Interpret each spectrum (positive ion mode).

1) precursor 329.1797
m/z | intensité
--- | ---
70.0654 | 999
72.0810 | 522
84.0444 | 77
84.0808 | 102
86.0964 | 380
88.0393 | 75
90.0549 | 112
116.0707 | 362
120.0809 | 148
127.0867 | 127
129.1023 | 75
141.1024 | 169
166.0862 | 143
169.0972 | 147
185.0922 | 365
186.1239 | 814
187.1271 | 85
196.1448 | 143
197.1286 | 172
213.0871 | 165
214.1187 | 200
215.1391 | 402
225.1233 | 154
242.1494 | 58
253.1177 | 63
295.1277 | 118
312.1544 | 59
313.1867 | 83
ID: Ion C14H25N4O5+, likely [M+H]+ of C14H24N4O5; structure open. Estimated probability 0.99. RT 0.6 min.
Chance of each structure for C14H24N4O5 [M+H]+: Asn-Val-Pro, CC(C)C(NC(=O)C(N)CC(N)=O)C(=O)N1CCCC1C(=O)O (0.48); something else (0.52)
Fragment ions: m/z 70.0654 C4H8N+; m/z 72.0810 C4H10N+; m/z 84.0444 C4H6NO+; m/z 84.0808 C5H10N+; m/z 86.0964 C5H12N+; m/z 88.0393 C3H6NO2+; m/z 90.0549 C3H8NO2+; m/z 116.0707 C5H10NO2+; m/z 120.0809 C8H10N+; m/z 127.0867 C6H11N2O+; m/z 129.1023 C6H13N2O+; m/z 141.1024 C7H13N2O+; m/z 166.0862 C9H12NO2+; m/z 169.0972 C8H13N2O2+; m/z 185.0922 C8H13N2O3+; m/z 186.1239 C8H16N3O2+; m/z 196.1448 C10H18N3O+; m/z 197.1286 C10H17N2O2+; m/z 213.0871 C9H13N2O4+; m/z 214.1187 C9H16N3O3+; m/z 215.1391 C10H19N2O3+; m/z 225.1233 C11H17N2O3+; m/z 242.1494 C11H20N3O3+ loss of C3H5NO2; m/z 253.1177 C12H17N2O4+ loss of C2H8N2O; m/z 312.1544 C14H22N3O5+ loss of NH3

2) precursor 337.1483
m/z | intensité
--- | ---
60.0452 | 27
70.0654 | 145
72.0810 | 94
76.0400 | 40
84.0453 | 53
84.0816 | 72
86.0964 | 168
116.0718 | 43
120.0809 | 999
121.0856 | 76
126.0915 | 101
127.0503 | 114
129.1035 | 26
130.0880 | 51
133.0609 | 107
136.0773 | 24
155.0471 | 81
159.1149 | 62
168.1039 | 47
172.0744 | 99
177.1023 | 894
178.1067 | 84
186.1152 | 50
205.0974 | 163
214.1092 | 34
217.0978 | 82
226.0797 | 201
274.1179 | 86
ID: Ion C15H21N4O5+, likely [M+H]+ of C15H20N4O5; structure open. Likely class: Polypeptides. Estimated probability 0.96. RT 0.9 min.
Chance of each structure for C15H20N4O5 [M+H]+: NCC(=O)NC(Cc1ccccc1)C(=O)NCC(=O)NCC(=O)O (0.51); something else (0.49)
Fragment ions: m/z 70.0654 C4H8N+; m/z 72.0810 C4H10N+; m/z 84.0453 C4H6NO+; m/z 84.0816 C5H10N+; m/z 86.0964 C5H12N+; m/z 116.0718 C5H10NO2+; m/z 120.0809 C8H10N+; m/z 126.0915 C7H12NO+; m/z 127.0503 C5H7N2O2+; m/z 133.0609 C4H9N2O3+; m/z 177.1023 C10H13N2O+; m/z 205.0974 C11H13N2O2+; m/z 217.0978 C12H13N2O2+; m/z 274.1179 C14H16N3O3+ loss of CH5NO2

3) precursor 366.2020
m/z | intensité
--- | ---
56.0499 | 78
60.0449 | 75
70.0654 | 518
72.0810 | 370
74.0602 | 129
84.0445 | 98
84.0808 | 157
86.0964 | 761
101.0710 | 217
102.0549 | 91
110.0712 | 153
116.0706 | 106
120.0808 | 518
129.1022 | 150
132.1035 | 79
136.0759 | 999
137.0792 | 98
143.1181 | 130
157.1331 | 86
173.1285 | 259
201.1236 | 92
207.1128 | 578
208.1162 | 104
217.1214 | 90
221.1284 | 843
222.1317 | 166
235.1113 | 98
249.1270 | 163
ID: Ion C18H28N3O5+, likely [M+H]+ of C18H27N3O5; structure open. Estimated probability 0.95. RT 2.1 min.
Fragment ions: m/z 56.0499 C3H6N+; m/z 60.0449 C2H6NO+; m/z 70.0654 C4H8N+; m/z 72.0810 C4H10N+; m/z 74.0602 C3H8NO+; m/z 84.0445 C4H6NO+; m/z 84.0808 C5H10N+; m/z 86.0964 C5H12N+; m/z 101.0710 C4H9N2O+; m/z 102.0549 C4H8NO2+; m/z 110.0712 C5H8N3+; m/z 116.0706 C5H10NO2+; m/z 120.0808 C8H10N+; m/z 129.1022 C6H13N2O+; m/z 136.0759 C8H10NO+; m/z 143.1181 C7H15N2O+; m/z 157.1331 C8H17N2O+; m/z 173.1285 C8H17N2O2+; m/z 201.1236 C9H17N2O3+; m/z 207.1128 C11H15N2O2+; m/z 217.1214 C14H17O2+; m/z 221.1284 C12H17N2O2+; m/z 235.1113 C17H15O+; m/z 249.1270 C16H15N3+•

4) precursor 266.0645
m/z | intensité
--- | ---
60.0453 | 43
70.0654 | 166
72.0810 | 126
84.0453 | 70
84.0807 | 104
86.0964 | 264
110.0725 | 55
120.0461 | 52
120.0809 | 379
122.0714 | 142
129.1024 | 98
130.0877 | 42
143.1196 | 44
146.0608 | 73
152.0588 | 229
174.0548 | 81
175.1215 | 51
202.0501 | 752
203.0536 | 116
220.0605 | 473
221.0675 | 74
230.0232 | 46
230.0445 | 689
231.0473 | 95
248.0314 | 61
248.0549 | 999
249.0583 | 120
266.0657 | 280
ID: Ion C12H12NO6+, likely [M+H]+ of C12H11NO6; structure open. Estimated probability 0.71. RT 0.8 min.
Fragment ions: m/z 60.0453 C2H6NO+; m/z 70.0654 C4H8N+; m/z 84.0453 C4H6NO+; m/z 120.0809 C8H10N+; m/z 146.0608 C9H8NO+; m/z 174.0548 C10H8NO2+ loss of C2H4O4; m/z 202.0501 C11H8NO3+ loss of CH2O2 + H2O; m/z 220.0605 C11H10NO4+ loss of CH2O2; m/z 230.0445 C12H8NO4+ loss of 2 H2O; m/z 248.0549 C12H10NO5+ loss of H2O; m/z 266.0657 C12H12NO6+ (precursor)

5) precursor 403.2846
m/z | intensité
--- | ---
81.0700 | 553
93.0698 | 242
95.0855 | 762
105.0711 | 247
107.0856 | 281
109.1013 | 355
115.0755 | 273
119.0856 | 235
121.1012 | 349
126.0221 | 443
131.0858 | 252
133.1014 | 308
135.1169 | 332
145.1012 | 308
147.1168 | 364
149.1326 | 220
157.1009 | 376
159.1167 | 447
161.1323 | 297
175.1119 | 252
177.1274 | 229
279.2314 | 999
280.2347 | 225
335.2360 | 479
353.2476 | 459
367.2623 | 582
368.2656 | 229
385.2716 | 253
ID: Composition C25H39O4+; not identified further. Likely class: Steroids and steroid derivatives. Estimated probability 1.00. RT 5.1 min.
Fragment ions: m/z 81.0700 C6H9+; m/z 93.0698 C7H9+; m/z 95.0855 C7H11+; m/z 107.0856 C8H11+; m/z 109.1013 C8H13+; m/z 115.0755 C6H11O2+; m/z 119.0856 C9H11+; m/z 121.1012 C9H13+; m/z 131.0858 C10H11+; m/z 133.1014 C10H13+; m/z 135.1169 C10H15+; m/z 145.1012 C11H13+; m/z 147.1168 C11H15+; m/z 149.1326 C11H17+; m/z 157.1009 C12H13+; m/z 159.1167 C12H15+; m/z 161.1323 C12H17+; m/z 175.1119 C12H15O+; m/z 177.1274 C12H17O+; m/z 279.2314 C18H31O2+; m/z 335.2360 C24H31O+ loss of CH8O3; m/z 353.2476 C24H33O2+ loss of CH6O2; m/z 367.2623 C25H35O2+ loss of 2 H2O; m/z 385.2716 C25H37O3+ loss of H2O

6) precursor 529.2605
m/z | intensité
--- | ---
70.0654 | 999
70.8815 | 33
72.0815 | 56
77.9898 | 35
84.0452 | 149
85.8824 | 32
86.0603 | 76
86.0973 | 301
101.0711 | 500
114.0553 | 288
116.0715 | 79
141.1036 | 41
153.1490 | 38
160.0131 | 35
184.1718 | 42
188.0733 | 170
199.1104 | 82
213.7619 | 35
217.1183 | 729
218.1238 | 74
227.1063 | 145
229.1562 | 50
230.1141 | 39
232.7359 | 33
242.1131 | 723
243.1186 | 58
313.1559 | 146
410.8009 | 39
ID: Ion C22H37N6O9+, likely [M+H]+ of C22H36N6O9; structure open. Likely class: Polypeptides. Estimated probability 0.95. RT 1.1 min.
Fragment ions: m/z 70.0654 C4H8N+; m/z 72.0815 C4H10N+; m/z 84.0452 C4H6NO+; m/z 86.0603 C4H8NO+; m/z 86.0973 C5H12N+; m/z 101.0711 C4H9N2O+; m/z 114.0553 C5H8NO2+; m/z 116.0715 C5H10NO2+; m/z 227.1063 C15H15O2+; m/z 229.1562 C11H21N2O3+; m/z 242.1131 C10H16N3O4+

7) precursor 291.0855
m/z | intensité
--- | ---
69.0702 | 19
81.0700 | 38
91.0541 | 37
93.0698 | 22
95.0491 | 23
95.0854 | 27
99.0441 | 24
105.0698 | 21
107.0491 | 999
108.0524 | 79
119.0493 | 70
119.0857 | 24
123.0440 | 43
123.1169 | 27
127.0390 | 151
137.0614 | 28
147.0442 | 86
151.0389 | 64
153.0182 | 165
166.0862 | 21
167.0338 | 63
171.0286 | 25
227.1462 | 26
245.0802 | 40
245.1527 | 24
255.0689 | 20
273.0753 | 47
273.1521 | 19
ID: Ion C15H15O6+, likely [M+H]+ of C15H14O6; structure open. Estimated probability 0.99. RT 3.0 min.
Chance of each structure for C15H14O6 [M+H]+: Nubigenol, O=C(c1c(O)cc(O)cc1O)C(O)Cc1ccc(O)cc1 (0.46); something else (0.54)
Fragment ions: m/z 107.0491 C7H7O+; m/z 119.0493 C8H7O+; m/z 123.0440 C7H7O2+; m/z 127.0390 C6H7O3+; m/z 147.0442 C9H7O2+; m/z 151.0389 C8H7O3+; m/z 153.0182 C7H5O4+; m/z 167.0338 C8H7O4+; m/z 273.0753 C15H13O5+ loss of H2O

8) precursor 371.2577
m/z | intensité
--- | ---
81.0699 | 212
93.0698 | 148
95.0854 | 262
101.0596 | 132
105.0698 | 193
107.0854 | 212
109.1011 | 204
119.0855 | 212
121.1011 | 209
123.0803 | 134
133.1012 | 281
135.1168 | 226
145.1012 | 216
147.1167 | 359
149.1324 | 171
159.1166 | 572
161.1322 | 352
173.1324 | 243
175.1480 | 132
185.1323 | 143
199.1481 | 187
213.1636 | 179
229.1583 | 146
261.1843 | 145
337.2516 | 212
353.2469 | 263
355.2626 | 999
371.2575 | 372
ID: Level 3: related to the [M+H-2H2O]+ ion of 1beta,3alpha,7alpha-Trihydroxy-5beta-cholan-24-oic Acid, CC(CCC(=O)O)C1CCC2C3C(O)CC4CC(O)CC(O)C4(C)C3CCC12C, with -H2 (-2.0157 Da). That gives C24H35O3+. The link is tentative. RT 4.1 min.
Fragment ions: m/z 93.0698 C7H9+; m/z 95.0854 C7H11+; m/z 105.0698 C8H9+; m/z 107.0854 C8H11+; m/z 109.1011 C8H13+; m/z 119.0855 C9H11+; m/z 121.1011 C9H13+; m/z 133.1012 C10H13+; m/z 135.1168 C10H15+; m/z 145.1012 C11H13+; m/z 147.1167 C11H15+; m/z 149.1324 C11H17+; m/z 159.1166 C12H15+; m/z 161.1322 C12H17+; m/z 173.1324 C13H17+; m/z 175.1480 C13H19+; m/z 185.1323 C14H17+; m/z 199.1481 C15H19+; m/z 213.1636 C16H21+; m/z 353.2469 C24H33O2+ loss of H2O; m/z 371.2575 C24H35O3+ (precursor)

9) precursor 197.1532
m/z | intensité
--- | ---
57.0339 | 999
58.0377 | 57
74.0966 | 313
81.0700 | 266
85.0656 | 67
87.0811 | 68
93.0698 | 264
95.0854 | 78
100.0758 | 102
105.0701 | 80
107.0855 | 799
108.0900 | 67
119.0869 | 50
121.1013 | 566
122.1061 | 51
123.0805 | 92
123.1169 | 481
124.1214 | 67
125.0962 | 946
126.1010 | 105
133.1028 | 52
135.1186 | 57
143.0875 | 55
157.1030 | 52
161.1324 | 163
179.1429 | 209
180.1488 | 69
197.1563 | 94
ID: Composition C12H21O2+; not identified further. Estimated probability 0.99. RT 4.1 min.
Fragment ions: m/z 57.0339 C3H5O+; m/z 81.0700 C6H9+; m/z 85.0656 C5H9O+; m/z 87.0811 C5H11O+; m/z 93.0698 C7H9+; m/z 95.0854 C7H11+; m/z 105.0701 C8H9+ loss of C4H12O2; m/z 107.0855 C8H11+ loss of C4H10O2; m/z 121.1013 C9H13+ loss of C3H8O2; m/z 123.0805 C8H11O+ loss of C4H10O; m/z 123.1169 C9H15+ loss of C3H6O2; m/z 125.0962 C8H13O+ loss of C4H8O; m/z 161.1324 C12H17+ loss of 2 H2O; m/z 179.1429 C12H19O+ loss of H2O

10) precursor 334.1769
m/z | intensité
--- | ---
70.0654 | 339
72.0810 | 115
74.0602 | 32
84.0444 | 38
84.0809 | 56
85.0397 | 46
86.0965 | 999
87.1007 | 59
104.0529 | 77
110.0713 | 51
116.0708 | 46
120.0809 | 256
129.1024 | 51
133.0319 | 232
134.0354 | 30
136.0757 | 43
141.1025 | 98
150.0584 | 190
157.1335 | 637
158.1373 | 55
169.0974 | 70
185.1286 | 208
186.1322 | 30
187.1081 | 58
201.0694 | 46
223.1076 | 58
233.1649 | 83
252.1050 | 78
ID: Ion C14H28N3O4S+, likely [M+H]+ of C14H27N3O4S; structure open. Estimated probability 0.97. RT 1.9 min.
Chance of each structure for C14H27N3O4S [M+H]+: Ala-Ile-Met, CCC(C)C(NC(=O)C(C)N)C(=O)NC(CCSC)C(=O)O (0.30); Ala-Leu-Met, CSCCC(NC(=O)C(CC(C)C)NC(=O)C(C)N)C(=O)O (0.08); something else (0.62)
Fragment ions: m/z 70.0654 C4H8N+; m/z 72.0810 C4H10N+; m/z 84.0809 C5H10N+; m/z 85.0397 C3H5N2O+; m/z 86.0965 C5H12N+; m/z 104.0529 C4H10NS+; m/z 110.0713 C5H8N3+; m/z 116.0708 C5H10NO2+; m/z 120.0809 C8H10N+; m/z 129.1024 C6H13N2O+; m/z 133.0319 C5H9O2S+; m/z 136.0757 C8H10NO+; m/z 141.1025 C7H13N2O+; m/z 150.0584 C5H12NO2S+; m/z 157.1335 C8H17N2O+; m/z 169.0974 C8H13N2O2+; m/z 185.1286 C9H17N2O2+; m/z 187.1081 C8H15N2O3+; m/z 201.0694 C8H13N2O2S+; m/z 223.1076 C11H15N2O3+; m/z 233.1649 C14H21N2O+; m/z 252.1050 C13H18NO2S+ loss of CH10N2O2

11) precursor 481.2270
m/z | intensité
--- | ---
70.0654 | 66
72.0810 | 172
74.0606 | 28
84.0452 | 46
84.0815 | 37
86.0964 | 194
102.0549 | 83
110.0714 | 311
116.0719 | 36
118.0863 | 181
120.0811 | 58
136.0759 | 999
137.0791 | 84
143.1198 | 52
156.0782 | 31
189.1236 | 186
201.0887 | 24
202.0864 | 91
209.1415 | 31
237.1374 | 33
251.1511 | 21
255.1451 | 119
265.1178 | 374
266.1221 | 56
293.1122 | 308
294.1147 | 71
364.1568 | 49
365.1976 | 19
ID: Ion C22H33N4O8+, likely [M+H]+ of C22H32N4O8; structure open. Estimated probability 0.93. RT 1.7 min.
Chance of each structure for C22H32N4O8 [M+H]+: CC(NC(=O)C(CCC(=O)O)NC(=O)C(N)Cc1ccc(O)cc1)C(=O)NC(C(=O)O)C(C)C (in silico) (0.21); something else (0.79)
Fragment ions: m/z 70.0654 C4H8N+; m/z 72.0810 C4H10N+; m/z 84.0452 C4H6NO+; m/z 86.0964 C5H12N+; m/z 102.0549 C4H8NO2+; m/z 110.0714 C5H8N3+; m/z 118.0863 C5H12NO2+; m/z 120.0811 C8H10N+; m/z 136.0759 C8H10NO+; m/z 189.1236 C8H17N2O3+; m/z 202.0864 C12H12NO2+; m/z 265.1178 C13H17N2O4+; m/z 293.1122 C14H17N2O5+

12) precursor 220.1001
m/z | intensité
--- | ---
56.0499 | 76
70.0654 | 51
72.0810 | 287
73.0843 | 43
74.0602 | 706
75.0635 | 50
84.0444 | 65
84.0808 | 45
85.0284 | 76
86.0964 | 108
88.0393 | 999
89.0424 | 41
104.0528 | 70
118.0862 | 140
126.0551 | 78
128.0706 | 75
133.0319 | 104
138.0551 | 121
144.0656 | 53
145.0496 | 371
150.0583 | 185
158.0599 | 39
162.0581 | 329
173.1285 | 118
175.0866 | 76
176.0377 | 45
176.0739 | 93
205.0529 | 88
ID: Ion C9H18NO3S+, likely [M+H]+ of C9H17NO3S; structure open. Likely class: Carboxylic acids and derivatives. Estimated probability 0.93. RT 0.5 min.
Fragment ions: m/z 56.0499 C3H6N+; m/z 70.0654 C4H8N+; m/z 72.0810 C4H10N+; m/z 74.0602 C3H8NO+; m/z 84.0444 C4H6NO+; m/z 84.0808 C5H10N+; m/z 85.0284 C4H5O2+; m/z 86.0964 C5H12N+; m/z 88.0393 C3H6NO2+; m/z 104.0528 C4H10NS+; m/z 118.0862 C5H12NO2+; m/z 126.0551 C6H8NO2+ loss of C3H10OS; m/z 128.0706 C6H10NO2+ loss of C3H8OS; m/z 133.0319 C5H9O2S+ loss of C4H9NO; m/z 138.0551 C7H8NO2+ loss of C2H10OS; m/z 144.0656 C6H10NO3+ loss of C3H8S; m/z 150.0583 C5H12NO2S+ loss of C4H6O; m/z 162.0581 C6H12NO2S+ loss of C3H6O; m/z 176.0377 C6H10NO3S+ loss of C3H8; m/z 176.0739 C7H14NO2S+ loss of C2H4O

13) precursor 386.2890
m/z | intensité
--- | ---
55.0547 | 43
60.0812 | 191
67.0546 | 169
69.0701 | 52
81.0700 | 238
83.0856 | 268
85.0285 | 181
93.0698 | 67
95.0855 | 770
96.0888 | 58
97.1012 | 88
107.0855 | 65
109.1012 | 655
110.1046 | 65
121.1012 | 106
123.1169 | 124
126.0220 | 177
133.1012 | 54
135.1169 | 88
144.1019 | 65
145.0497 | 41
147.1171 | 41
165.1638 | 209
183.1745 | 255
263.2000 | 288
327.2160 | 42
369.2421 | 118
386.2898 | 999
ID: Composition C21H40NO5+; not identified further. Estimated probability 1.00. RT 4.5 min.
Fragment ions: m/z 55.0547 C4H7+; m/z 60.0812 C3H10N+; m/z 67.0546 C5H7+; m/z 69.0701 C5H9+; m/z 81.0700 C6H9+; m/z 83.0856 C6H11+; m/z 85.0285 C4H5O2+; m/z 93.0698 C7H9+; m/z 95.0855 C7H11+; m/z 97.1012 C7H13+; m/z 107.0855 C8H11+; m/z 109.1012 C8H13+; m/z 121.1012 C9H13+; m/z 123.1169 C9H15+; m/z 133.1012 C10H13+; m/z 135.1169 C10H15+; m/z 144.1019 C7H14NO2+; m/z 145.0497 C6H9O4+; m/z 147.1171 C11H15+; m/z 165.1638 C12H21+; m/z 183.1745 C12H23O+; m/z 327.2160 C18H31O5+ loss of C3H9N; m/z 386.2898 C21H40NO5+ (precursor)

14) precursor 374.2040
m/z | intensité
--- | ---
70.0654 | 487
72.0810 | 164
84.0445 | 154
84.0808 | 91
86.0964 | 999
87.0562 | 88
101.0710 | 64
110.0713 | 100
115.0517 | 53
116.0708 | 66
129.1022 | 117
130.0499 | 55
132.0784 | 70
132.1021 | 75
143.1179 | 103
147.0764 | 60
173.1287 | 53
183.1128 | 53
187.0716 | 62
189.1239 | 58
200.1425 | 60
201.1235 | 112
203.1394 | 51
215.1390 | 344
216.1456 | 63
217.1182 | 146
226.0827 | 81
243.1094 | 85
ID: Ion C15H28N5O6+, likely [M+H]+ of C15H27N5O6; structure open. Likely class: Polypeptides. Estimated probability 0.95. RT 0.7 min.
Chance of each structure for C15H27N5O6 [M+H]+: Asn-Gln-Ile, CCC(C)C(NC(=O)C(CCC(N)=O)NC(=O)C(N)CC(N)=O)C(=O)O (0.09); Asn-Gln-Leu, CC(C)CC(NC(=O)C(CCC(N)=O)NC(=O)C(N)CC(N)=O)C(=O)O (0.07); something else (0.84)
Fragment ions: m/z 70.0654 C4H8N+; m/z 72.0810 C4H10N+; m/z 84.0445 C4H6NO+; m/z 84.0808 C5H10N+; m/z 86.0964 C5H12N+; m/z 87.0562 C3H7N2O+; m/z 101.0710 C4H9N2O+; m/z 110.0713 C5H8N3+; m/z 116.0708 C5H10NO2+; m/z 129.1022 C6H13N2O+; m/z 130.0499 C5H8NO3+; m/z 132.1021 C6H14NO2+; m/z 143.1179 C7H15N2O+; m/z 147.0764 C5H11N2O3+; m/z 173.1287 C8H17N2O2+; m/z 183.1128 C9H15N2O2+; m/z 187.0716 C7H11N2O4+; m/z 189.1239 C8H17N2O3+; m/z 201.1235 C9H17N2O3+; m/z 203.1394 C9H19N2O3+; m/z 215.1390 C10H19N2O3+; m/z 216.1456 C8H18N5O2+; m/z 217.1182 C9H17N2O4+; m/z 226.0827 C9H12N3O4+; m/z 243.1094 C9H15N4O4+

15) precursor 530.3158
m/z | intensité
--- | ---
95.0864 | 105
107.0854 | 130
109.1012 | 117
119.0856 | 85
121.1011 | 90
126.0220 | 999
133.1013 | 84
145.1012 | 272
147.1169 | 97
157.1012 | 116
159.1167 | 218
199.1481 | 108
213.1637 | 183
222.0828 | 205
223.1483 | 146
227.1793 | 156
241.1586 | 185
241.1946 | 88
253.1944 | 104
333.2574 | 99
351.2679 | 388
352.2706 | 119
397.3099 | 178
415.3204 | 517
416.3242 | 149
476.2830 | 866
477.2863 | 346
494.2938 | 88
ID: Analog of Taurocholic acid (CC(CCC(=O)NCCS(=O)(=O)O)C1CCC2C3C(O)CC4CC(O)CCC4(C)C3CC(O)C12C); mass difference +14.0157, +CH2. Formula C27H47NO7S, [M+H]+. Treat the relationship as a lead only. RT 3.9 min.
Fragment ions: m/z 95.0864 C7H11+; m/z 107.0854 C8H11+; m/z 109.1012 C8H13+; m/z 119.0856 C9H11+; m/z 121.1011 C9H13+; m/z 126.0220 C2H8NO3S+; m/z 133.1013 C10H13+; m/z 145.1012 C11H13+; m/z 147.1169 C11H15+; m/z 157.1012 C12H13+; m/z 159.1167 C12H15+; m/z 199.1481 C15H19+; m/z 213.1637 C16H21+; m/z 223.1483 C17H19+; m/z 227.1793 C17H23+; m/z 241.1586 C17H21O+; m/z 241.1946 C18H25+; m/z 253.1944 C19H25+; m/z 333.2574 C25H33+; m/z 351.2679 C25H35O+; m/z 476.2830 C27H42NO4S+ loss of 3 H2O

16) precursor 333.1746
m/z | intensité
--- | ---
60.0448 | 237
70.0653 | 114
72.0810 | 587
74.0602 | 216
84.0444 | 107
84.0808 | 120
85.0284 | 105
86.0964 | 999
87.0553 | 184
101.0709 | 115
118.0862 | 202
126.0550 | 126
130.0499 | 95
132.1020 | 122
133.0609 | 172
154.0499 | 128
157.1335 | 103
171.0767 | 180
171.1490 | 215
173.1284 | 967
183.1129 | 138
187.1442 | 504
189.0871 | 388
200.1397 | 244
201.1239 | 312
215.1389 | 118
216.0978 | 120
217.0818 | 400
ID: Ion C13H25N4O6+, likely [M+H]+ of C13H24N4O6; structure open. Estimated probability 0.97. RT 0.5 min.
Fragment ions: m/z 60.0448 C2H6NO+; m/z 70.0653 C4H8N+; m/z 72.0810 C4H10N+; m/z 74.0602 C3H8NO+; m/z 84.0444 C4H6NO+; m/z 84.0808 C5H10N+; m/z 85.0284 C4H5O2+; m/z 86.0964 C5H12N+; m/z 87.0553 C3H7N2O+; m/z 101.0709 C4H9N2O+; m/z 118.0862 C5H12NO2+; m/z 126.0550 C6H8NO2+; m/z 130.0499 C5H8NO3+; m/z 132.1020 C6H14NO2+; m/z 133.0609 C4H9N2O3+; m/z 154.0499 C7H8NO3+; m/z 157.1335 C8H17N2O+; m/z 171.0767 C7H11N2O3+; m/z 171.1490 C9H19N2O+; m/z 173.1284 C8H17N2O2+; m/z 183.1129 C9H15N2O2+; m/z 187.1442 C9H19N2O2+; m/z 189.0871 C7H13N2O4+; m/z 200.1397 C9H18N3O2+; m/z 201.1239 C9H17N2O3+; m/z 215.1389 C10H19N2O3+; m/z 216.0978 C8H14N3O4+; m/z 217.0818 C8H13N2O5+

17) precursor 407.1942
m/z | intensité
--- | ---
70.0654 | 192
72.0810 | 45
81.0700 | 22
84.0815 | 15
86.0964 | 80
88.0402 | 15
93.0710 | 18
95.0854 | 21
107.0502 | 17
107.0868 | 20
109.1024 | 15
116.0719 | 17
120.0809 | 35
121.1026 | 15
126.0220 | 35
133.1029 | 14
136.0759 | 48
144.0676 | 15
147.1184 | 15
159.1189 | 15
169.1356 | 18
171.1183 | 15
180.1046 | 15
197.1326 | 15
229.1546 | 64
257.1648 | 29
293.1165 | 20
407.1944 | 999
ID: Ion C22H28N2NaO4+, likely [M+Na]+ of C22H28N2O4; structure open. This ion alone may not settle the call. Estimated probability 0.91. RT 3.0 min.
Fragment ions: m/z 70.0654 C4H8N+; m/z 72.0810 C4H10N+; m/z 81.0700 C6H9+; m/z 84.0815 C5H10N+; m/z 86.0964 C5H12N+; m/z 88.0402 C3H6NO2+; m/z 93.0710 C7H9+; m/z 95.0854 C7H11+; m/z 107.0502 C7H7O+; m/z 120.0809 C8H10N+; m/z 136.0759 C8H10NO+; m/z 197.1326 C15H17+; m/z 229.1546 C11H21N2O3+; m/z 257.1648 C16H21N2O+; m/z 407.1944 C22H28N2NaO4+ (precursor)

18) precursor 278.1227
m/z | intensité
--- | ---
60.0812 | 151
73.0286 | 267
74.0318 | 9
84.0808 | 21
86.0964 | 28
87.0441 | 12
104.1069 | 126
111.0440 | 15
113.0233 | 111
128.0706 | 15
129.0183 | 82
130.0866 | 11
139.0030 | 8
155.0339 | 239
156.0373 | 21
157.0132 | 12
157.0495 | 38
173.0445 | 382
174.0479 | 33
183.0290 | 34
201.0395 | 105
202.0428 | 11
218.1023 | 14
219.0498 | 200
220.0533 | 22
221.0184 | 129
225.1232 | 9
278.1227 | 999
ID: Composition C11H20NO7+; not identified further. Estimated probability 0.91. RT 0.3 min.
Chance of each structure for C11H20NO7 [M]+: C[N+](C)(C)CCOC(=O)CC(O)(CC(=O)O)C(=O)O (0.30); C[N+](C)(C)CCOC(=O)C(O)(CC(=O)O)CC(=O)O (0.26); C[N+](C)(C)CCOC(=O)CC(C(=O)O)C(O)C(=O)O (0.06); C[N+](C)(C)CCOC(=O)C(O)C(CC(=O)O)C(=O)O (0.05); something else (0.33)
Fragment ions: m/z 60.0812 C3H10N+; m/z 73.0286 C3H5O2+; m/z 84.0808 C5H10N+; m/z 86.0964 C5H12N+; m/z 104.1069 C5H14NO+; m/z 111.0440 C6H7O2+; m/z 113.0233 C5H5O3+; m/z 129.0183 C5H5O4+; m/z 157.0495 C7H9O4+; m/z 173.0445 C7H9O5+; m/z 183.0290 C8H7O5+ loss of C3H13NO2; m/z 201.0395 C8H9O6+ loss of C3H11NO; m/z 219.0498 C8H11O7+ loss of C3H9N; m/z 278.1227 C11H20NO7+ (precursor)

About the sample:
Organism: Mus musculus
MS platform: Q-Exactive
Preparation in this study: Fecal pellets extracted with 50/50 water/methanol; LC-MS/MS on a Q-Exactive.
Extract: 50/50 water/methanol
Time: collection 3
Treatment: room air control
Medium: high-fat diet
Genotype: LDLR knockout
Setting: On counter
Cage: 4
Dose: 8 weeks
Material: feces
Latitude and longitude as deposited: 32.84 N, 117.26 W
Study: Mouse Fecal Metabolites
